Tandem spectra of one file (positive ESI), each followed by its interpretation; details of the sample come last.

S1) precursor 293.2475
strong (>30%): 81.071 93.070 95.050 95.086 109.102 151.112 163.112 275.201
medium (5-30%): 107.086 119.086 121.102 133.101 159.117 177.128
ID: Assigned ions: 151.112 C10H15O+, 95.086 C7H11+, 95.050 C6H7O+, 81.071 C6H9+. Composition C19H33O2+; not identified further. Confidence 0.91. Retention time: 7.9 min.

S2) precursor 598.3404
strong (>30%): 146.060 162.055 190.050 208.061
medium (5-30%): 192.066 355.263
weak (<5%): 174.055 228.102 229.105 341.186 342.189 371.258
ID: Not annotated. Retention time: 7.8 min.

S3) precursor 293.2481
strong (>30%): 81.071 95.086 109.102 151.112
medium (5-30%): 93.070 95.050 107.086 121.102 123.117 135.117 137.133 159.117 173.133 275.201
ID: Composition C19H33O2+; not identified further. Class: Fatty Acyls. Confidence 1.00. Retention time: 8.0 min.

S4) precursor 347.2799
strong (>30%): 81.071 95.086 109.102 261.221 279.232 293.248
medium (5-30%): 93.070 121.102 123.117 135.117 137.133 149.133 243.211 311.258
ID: Main product ions: 279.232 C18H31O2+, 81.071 C6H9+. Likely formula C19H38O5 ([M+H]+, ion C19H39O5+). Class: Fatty Acyls. Confidence 0.98. Retention time: 7.9 min.
Ranked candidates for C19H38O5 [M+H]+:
  methyl 9,10,18-trihydroxyoctadecanoate, COC(=O)CCCCCCCC(O)C(O)CCCCCCCCO (4%)
  9,18-dihydroxy-10-methoxyoctadecanoic acid, COC(CCCCCCCCO)C(O)CCCCCCCC(=O)O (4%)
  10,18-dihydroxy-9-methoxyoctadecanoic acid, COC(CCCCCCCC(=O)O)C(O)CCCCCCCCO (4%)
  not listed (88%)

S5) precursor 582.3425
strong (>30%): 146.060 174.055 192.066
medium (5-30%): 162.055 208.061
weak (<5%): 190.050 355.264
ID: Fragments: 355.264 C24H35O2+, 208.061 C10H10NO4+, 192.066 C10H10NO3+, 174.055 C10H8NO2+, 162.055 C9H8NO2+, 146.060 C9H8NO+. Likely formula C34H47NO7 ([M+H]+, ion C34H48NO7+). Class: Steroids and steroid derivatives. Confidence 0.96. Retention time: 8.2 min.
Ranked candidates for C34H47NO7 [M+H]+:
  CC(CCC(=O)O)C1CCC2C3C(O)CC4CC(OC(=O)CC5C(=O)Nc6ccccc65)CCC4(C)C3CC(O)C12C (in silico) (17%)
  not listed (83%)

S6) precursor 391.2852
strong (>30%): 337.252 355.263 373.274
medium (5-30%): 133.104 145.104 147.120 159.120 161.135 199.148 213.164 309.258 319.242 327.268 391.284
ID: Composition C24H39O4+; not identified further. Class: Steroids and steroid derivatives. Confidence 1.00. Retention time: 7.8 min.

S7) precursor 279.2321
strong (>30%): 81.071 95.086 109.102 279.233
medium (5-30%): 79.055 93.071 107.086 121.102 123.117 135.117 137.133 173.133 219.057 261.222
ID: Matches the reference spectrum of FA 18:3: C18H30O2, ion [M+H]+. Belongs to fatty acid. Retention time: 8.1 min.

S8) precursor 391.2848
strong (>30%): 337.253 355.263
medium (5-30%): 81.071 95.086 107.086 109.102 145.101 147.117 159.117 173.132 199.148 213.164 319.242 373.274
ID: Likely formula C24H38O4 ([M+H]+, ion C24H39O4+). Class: Steroids and steroid derivatives. Confidence 0.78. Retention time: 8.0 min.
Ranked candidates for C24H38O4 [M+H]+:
  CC(CCC(=O)O)C1CCC2C3CC(=O)C4CC(O)CCC4(C)C3CCC12C (9%)
  3beta,7beta-Dihydroxychol-5-en-24-oic Acid, CC(CCC(=O)O)C1CCC2C3C(O)C=C4CC(O)CCC4(C)C3CCC12C (5%)
  not listed (86%)

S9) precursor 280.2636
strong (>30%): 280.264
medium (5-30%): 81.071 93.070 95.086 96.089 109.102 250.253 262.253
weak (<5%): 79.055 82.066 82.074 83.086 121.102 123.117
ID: Composition C18H34NO+; not identified further. Confidence 0.98. Retention time: 8.2 min.

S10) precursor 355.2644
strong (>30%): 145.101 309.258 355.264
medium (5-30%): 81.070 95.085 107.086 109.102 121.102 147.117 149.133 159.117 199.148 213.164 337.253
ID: Composition C24H35O2+; not identified further. Class: Steroids and steroid derivatives. Possibly formed in the source. Confidence 1.00. Retention time: 8.1 min.

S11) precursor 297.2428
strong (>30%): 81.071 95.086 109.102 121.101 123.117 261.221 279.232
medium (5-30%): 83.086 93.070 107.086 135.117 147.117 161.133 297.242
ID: Composition C18H33O3+; not identified further. Possibly formed in the source. Confidence 1.00. Retention time: 7.9 min.

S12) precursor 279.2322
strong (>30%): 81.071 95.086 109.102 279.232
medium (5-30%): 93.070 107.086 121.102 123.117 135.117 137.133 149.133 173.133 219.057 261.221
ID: [M+H]+ of FA 18:3, C18H30O2; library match, given at the level the spectrum supports. Class: fatty acid. May be an in-source fragment of S11. Retention time: 7.9 min.

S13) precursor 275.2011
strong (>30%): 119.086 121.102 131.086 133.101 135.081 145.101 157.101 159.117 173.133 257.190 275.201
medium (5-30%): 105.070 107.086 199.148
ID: Composition C18H27O2+; not identified further. Class: Prenol lipids. Confidence 1.00. Retention time: 7.8 min.

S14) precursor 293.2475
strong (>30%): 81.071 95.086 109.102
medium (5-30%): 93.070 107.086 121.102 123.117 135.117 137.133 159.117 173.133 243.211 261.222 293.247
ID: Fragment formulas: 95.086 C7H11+, 81.071 C6H9+. Likely formula C19H32O2 ([M+H]+, ion C19H33O2+). Class: Fatty Acyls. Confidence 0.93. Retention time: 8.2 min.

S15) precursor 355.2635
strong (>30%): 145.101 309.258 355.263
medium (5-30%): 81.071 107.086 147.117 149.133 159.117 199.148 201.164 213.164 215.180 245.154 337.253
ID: Main product ions: 309.258 C23H33+, 145.101 C11H13+. Composition C24H35O2+; not identified further. Class: Steroids and steroid derivatives. Possibly formed in the source. Confidence 1.00. Retention time: 8.0 min.

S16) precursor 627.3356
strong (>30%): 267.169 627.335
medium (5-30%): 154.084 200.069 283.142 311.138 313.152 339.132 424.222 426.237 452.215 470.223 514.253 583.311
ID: No confident match or formula. Retention time: 8.1 min.

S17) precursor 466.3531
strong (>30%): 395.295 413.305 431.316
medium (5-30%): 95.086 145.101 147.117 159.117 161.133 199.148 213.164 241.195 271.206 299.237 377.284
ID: Main product ions: 431.316 C27H43O4+, 413.305 C27H41O3+, 395.295 C27H39O2+. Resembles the [M+NH4]+ spectrum of trihydroxycholestanoic acid (CC(CCCC(C)C1CCC2C3C(O)CC4CC(O)CCC4(C)C3CC(O)C12C)C(=O)O, m/z 468.3684); the precursor differs by -H2. Ion C27H48NO5+, neutral C27H44O5. Likely change: two fewer hydrogens (one more ring or double bond). Treat the relationship as a lead only. Retention time: 8.0 min.

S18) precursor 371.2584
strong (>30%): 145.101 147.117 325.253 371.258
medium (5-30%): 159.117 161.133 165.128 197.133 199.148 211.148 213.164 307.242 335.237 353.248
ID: Composition C24H35O3+; not identified further. Class: Steroids and steroid derivatives. Confidence 1.00. Retention time: 8.2 min.

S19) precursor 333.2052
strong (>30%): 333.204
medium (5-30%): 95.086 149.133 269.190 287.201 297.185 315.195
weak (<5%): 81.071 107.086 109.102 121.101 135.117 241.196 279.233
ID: Unassigned. Retention time: 7.8 min.

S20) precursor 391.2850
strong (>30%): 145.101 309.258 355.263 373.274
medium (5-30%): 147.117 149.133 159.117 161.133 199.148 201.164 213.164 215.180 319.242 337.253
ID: Level 2: 12-Ketolithocholic acid | C24H38O4 | [M+H]+ | CC(CCC(=O)O)C1CCC2C3CCC4CC(O)CCC4(C)C3CC(=O)C12C. Class: Lipids and lipid-like molecules / Steroids and steroid derivatives. Retention time: 8.2 min.

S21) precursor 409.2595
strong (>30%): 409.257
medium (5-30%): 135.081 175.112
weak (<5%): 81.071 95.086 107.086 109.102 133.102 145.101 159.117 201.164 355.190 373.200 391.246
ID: Main product ions: 175.112 C12H15O+, 135.081 C9H11O+. Level 4: C23H37O6+. Retention time: 7.8 min.

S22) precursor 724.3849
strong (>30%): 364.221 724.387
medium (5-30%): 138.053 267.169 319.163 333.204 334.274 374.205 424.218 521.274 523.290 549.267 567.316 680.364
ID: Unassigned. Retention time: 8.1 min.

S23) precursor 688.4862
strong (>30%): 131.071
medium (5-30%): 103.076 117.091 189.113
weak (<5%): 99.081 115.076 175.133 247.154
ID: Likely formula C33H66O13 ([M+NH4]+, ion C33H70NO13+). Confidence 0.98. Retention time: 8.2 min.
Ranked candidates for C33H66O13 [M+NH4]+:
  CC(O)COC(C)COC(C)COC(C)COC(C)COC(C)COC(C)COC(C)COC(C)COC(C)COC(C)C(=O)O (in silico) (12%)
  CC(O)COC(C)COC(C)COC(C)COC(C)COC(C)COC(C)COC(C)COC(C)COC(C)COCCC(=O)O (6%)
  not listed (82%)

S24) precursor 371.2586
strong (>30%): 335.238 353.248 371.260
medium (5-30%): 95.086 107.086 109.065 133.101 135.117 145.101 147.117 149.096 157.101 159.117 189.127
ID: Composition C24H35O3+; not identified further. Class: Steroids and steroid derivatives. Confidence 1.00. Retention time: 7.8 min.

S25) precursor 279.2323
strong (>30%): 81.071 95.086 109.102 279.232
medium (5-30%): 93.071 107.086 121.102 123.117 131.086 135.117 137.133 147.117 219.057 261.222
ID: Composition C18H31O2+; not identified further. Class: Fatty Acyls. Confidence 1.00. Retention time: 8.2 min.

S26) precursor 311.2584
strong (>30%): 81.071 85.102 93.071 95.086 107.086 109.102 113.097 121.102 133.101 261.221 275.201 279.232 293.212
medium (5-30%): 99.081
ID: Composition C19H35O3+; not identified further. Confidence 1.00. Retention time: 7.9 min.

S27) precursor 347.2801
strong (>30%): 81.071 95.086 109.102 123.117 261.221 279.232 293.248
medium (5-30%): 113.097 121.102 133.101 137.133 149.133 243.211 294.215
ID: Likely formula C19H38O5 ([M+H]+, ion C19H39O5+). Class: Fatty Acyls. Confidence 0.96. Retention time: 7.8 min.
Ranked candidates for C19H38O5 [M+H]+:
  methyl 9,10,18-trihydroxyoctadecanoate, COC(=O)CCCCCCCC(O)C(O)CCCCCCCCO (4%)
  9,18-dihydroxy-10-methoxyoctadecanoic acid, COC(CCCCCCCCO)C(O)CCCCCCCC(=O)O (4%)
  10,18-dihydroxy-9-methoxyoctadecanoic acid, COC(CCCCCCCC(=O)O)C(O)CCCCCCCCO (4%)
  not listed (88%)

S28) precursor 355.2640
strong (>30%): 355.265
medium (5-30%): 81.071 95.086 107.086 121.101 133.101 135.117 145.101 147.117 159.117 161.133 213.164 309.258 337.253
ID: Composition C24H35O2+; not identified further. Class: Steroids and steroid derivatives. Possibly formed in the source. Confidence 1.00. Retention time: 7.7 min.

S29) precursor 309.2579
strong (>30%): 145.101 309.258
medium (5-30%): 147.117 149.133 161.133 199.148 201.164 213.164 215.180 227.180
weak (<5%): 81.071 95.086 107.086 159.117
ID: Composition C23H33+; not identified further. Possibly formed in the source. Confidence 0.97. Retention time: 8.1 min.

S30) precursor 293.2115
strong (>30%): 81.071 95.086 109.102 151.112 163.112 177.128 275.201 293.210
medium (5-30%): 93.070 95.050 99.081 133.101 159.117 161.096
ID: Composition C18H29O3+; not identified further. Confidence 1.00. Retention time: 7.9 min.

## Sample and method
Source: Mus musculus
Acquired on: Q Exactive
Study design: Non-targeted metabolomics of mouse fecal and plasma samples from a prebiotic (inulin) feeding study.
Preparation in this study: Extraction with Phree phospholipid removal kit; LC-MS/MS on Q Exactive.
Material: feces
Treatment: inulin prebiotic
Extract: Phree phospholipid removal kit
Project: Plasma and Fecal Samples
Repository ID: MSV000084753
